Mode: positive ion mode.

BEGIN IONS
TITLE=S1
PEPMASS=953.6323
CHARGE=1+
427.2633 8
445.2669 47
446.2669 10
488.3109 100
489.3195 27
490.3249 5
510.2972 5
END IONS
The ion is C46H96N2NaO12P2+. This ion alone may not settle the call. Eluted at 5.3 min.

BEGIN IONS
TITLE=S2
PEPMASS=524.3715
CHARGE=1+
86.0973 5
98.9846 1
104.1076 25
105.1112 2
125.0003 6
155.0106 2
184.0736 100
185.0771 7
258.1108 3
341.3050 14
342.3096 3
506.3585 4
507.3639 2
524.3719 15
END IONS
lysophosphatidylcholine; LPC 18:0; C26H54NO7P; [M+H]+. Eluted at 5.5 min.
Peak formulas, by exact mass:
86.0973: C5H12N+
104.1076: C5H14NO+
125.0003: C2H6O4P+
184.0736: C5H15NO4P+
341.3050: C21H41O3+
524.3719: C26H55NO7P+ precursor

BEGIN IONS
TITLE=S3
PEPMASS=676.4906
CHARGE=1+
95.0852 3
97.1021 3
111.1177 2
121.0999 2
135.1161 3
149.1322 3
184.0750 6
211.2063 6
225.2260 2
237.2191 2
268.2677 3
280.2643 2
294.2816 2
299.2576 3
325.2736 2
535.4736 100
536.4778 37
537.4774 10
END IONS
The ion is C36H71NO8P+. Likely class: Glycerophospholipids. Eluted at 6.6 min.
Peak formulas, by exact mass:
211.2063: C14H27O+
535.4736: C34H63O4+

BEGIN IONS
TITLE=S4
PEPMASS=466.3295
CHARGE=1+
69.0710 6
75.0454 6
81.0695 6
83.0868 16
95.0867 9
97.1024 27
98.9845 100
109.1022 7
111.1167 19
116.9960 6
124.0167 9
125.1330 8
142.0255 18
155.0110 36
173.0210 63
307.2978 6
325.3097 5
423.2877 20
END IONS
The ion is C23H49NO6P+. Likely class: Glycerophospholipids. Eluted at 5.2 min.
Peak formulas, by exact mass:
69.0710: C5H9+
81.0695: C6H9+
83.0868: C6H11+
95.0867: C7H11+
97.1024: C7H13+
98.9845: H4O4P+
109.1022: C8H13+
111.1167: C8H15+
124.0167: C2H7NO3P+
125.1330: C9H17+
155.0110: C3H8O5P+
173.0210: C3H10O6P+
423.2877: C21H44O6P+ loss of C2H5N

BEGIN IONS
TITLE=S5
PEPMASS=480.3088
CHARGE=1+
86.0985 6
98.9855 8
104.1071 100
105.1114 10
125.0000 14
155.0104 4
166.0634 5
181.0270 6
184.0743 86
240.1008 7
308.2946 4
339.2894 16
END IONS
The ion is C23H47NO7P+. Likely class: Glycerophospholipids. Eluted at 5.2 min.
Peak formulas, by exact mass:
98.9855: H4O4P+
104.1071: C5H14NO+
125.0000: C2H6O4P+
155.0104: C3H8O5P+
166.0634: C5H13NO3P+
181.0270: C5H10O5P+
184.0743: C5H15NO4P+
240.1008: C8H19NO5P+
308.2946: C20H38NO+
339.2894: C21H39O3+

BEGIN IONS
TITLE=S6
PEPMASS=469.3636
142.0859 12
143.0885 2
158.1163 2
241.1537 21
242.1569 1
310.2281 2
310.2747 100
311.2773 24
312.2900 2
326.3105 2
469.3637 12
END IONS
Not annotated. Eluted at 5.0 min.

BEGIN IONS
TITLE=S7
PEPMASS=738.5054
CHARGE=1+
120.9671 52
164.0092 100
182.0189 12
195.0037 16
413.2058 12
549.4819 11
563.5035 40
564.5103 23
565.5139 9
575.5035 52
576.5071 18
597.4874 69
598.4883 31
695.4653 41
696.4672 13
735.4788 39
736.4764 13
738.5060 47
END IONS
Likely formula C39H74NO8P ([M+Na]+, ion C39H74NNaO8P+). Likely class: Glycerophospholipids. Eluted at 7.0 min.
Peak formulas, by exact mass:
164.0092: C2H8NNaO4P+
182.0189: C2H10NNaO5P+
195.0037: C3H9NaO6P+
597.4874: C37H66NaO4+
695.4653: C37H69NaO8P+ loss of C2H5N
738.5060: C39H74NNaO8P+ precursor

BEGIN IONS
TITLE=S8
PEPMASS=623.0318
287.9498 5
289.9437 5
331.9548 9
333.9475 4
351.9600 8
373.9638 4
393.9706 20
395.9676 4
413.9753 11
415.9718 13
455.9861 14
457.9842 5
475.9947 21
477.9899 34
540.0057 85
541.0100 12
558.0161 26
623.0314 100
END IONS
No annotation. Eluted at 5.7 min.

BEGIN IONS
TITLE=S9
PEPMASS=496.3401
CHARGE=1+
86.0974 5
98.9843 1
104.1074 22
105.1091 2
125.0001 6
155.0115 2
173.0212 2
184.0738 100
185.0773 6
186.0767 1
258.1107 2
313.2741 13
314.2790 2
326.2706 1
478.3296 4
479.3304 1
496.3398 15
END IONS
Lipid: LPC 16:0 (C24H50NO7P, [M+H]+). The spectrum gives chain length, not branching or attachment site. Eluted at 5.1 min.
Peak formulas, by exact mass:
86.0974: C5H12N+
104.1074: C5H14NO+
125.0001: C2H6O4P+
184.0738: C5H15NO4P+
313.2741: C19H37O3+
478.3296: C24H49NO6P+ loss of H2O
496.3398: C24H51NO7P+ precursor

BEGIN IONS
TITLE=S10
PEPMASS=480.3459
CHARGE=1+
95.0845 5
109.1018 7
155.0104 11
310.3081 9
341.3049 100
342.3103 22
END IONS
The ion is C24H51NO6P+. Likely class: Glycerophospholipids. Eluted at 5.4 min.
Peak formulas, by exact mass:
109.1018: C8H13+
155.0104: C3H8O5P+
341.3049: C21H41O3+

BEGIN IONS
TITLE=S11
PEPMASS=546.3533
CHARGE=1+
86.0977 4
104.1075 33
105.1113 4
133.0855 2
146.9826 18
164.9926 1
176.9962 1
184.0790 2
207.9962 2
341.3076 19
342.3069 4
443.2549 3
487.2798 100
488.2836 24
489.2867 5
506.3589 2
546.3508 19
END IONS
Lipid LPC 18:0 (C26H54NO7P, [M+Na]+), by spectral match. Compound class: lysophosphatidylcholine. Eluted at 5.5 min.
Peak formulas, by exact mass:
86.0977: C5H12N+
104.1075: C5H14NO+
146.9826: C2H5NaO4P+
341.3076: C21H41O3+
487.2798: C23H45NaO7P+ loss of C3H9N
546.3508: C26H54NNaO7P+ precursor

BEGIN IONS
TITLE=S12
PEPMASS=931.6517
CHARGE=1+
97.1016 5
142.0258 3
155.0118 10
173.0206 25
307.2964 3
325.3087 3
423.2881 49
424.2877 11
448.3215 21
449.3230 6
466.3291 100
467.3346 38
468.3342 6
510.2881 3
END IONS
The ion is C46H97N2O12P2+. Likely class: Glycerophospholipids. Eluted at 5.3 min.
Peak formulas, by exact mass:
97.1016: C7H13+
155.0118: C3H8O5P+
173.0206: C5H5N2O5+
466.3291: C23H49NO6P+

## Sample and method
Source: Escherichia coli
MS platform: impact HD
This injection: extract: methanol-water (4:1); strain: BL21
Dataset: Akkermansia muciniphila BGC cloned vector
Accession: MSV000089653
